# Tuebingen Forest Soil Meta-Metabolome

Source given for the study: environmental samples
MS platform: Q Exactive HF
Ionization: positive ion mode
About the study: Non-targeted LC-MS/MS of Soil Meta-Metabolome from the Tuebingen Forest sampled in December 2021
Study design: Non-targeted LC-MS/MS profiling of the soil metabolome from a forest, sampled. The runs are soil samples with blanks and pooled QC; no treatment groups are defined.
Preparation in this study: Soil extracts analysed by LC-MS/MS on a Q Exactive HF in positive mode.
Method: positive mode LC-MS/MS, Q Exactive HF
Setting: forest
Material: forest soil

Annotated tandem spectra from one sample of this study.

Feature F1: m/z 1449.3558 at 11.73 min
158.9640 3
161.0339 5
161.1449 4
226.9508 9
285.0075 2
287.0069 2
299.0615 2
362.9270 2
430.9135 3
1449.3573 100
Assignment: No confident match or formula.

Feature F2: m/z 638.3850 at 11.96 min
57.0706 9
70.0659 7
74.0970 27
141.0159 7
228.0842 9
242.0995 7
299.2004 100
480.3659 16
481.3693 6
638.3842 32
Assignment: Unknown.

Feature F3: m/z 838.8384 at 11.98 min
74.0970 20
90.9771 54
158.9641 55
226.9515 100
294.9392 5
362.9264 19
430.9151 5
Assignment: Not annotated.

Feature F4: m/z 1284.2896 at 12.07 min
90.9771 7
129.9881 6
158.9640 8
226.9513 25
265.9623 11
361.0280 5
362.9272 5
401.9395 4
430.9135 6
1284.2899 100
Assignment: No confident match or formula.

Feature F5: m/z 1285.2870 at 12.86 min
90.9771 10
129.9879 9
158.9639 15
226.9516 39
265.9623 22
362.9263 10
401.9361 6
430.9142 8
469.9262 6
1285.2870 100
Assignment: No confident match or formula.

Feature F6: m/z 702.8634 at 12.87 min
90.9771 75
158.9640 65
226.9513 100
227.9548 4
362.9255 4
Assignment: Unknown.

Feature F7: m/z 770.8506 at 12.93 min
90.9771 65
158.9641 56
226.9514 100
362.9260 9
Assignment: Unknown.

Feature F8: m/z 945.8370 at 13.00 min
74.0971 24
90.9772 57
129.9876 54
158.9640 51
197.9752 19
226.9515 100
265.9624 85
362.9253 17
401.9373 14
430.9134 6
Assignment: Unknown.

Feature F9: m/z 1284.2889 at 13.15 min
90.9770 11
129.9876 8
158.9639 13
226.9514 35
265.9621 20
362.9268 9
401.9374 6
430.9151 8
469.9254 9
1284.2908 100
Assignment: No confident match or formula.

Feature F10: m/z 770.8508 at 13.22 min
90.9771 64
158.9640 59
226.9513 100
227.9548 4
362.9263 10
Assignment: No confident match or formula.

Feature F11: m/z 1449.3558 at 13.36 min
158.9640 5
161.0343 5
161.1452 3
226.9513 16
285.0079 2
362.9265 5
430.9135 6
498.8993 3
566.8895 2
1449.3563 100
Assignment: No annotation.

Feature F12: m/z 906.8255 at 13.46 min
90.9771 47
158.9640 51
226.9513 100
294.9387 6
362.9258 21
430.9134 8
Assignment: Unassigned.

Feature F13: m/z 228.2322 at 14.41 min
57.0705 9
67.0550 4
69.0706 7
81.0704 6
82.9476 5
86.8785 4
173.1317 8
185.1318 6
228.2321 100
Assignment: The ion is C14H30NO+.
Assigned peaks: 228.2321 C14H30NO+ (precursor); 81.0704 C6H9+; 69.0706 C5H9+; 67.0550 C5H7+; 57.0705 C4H9+
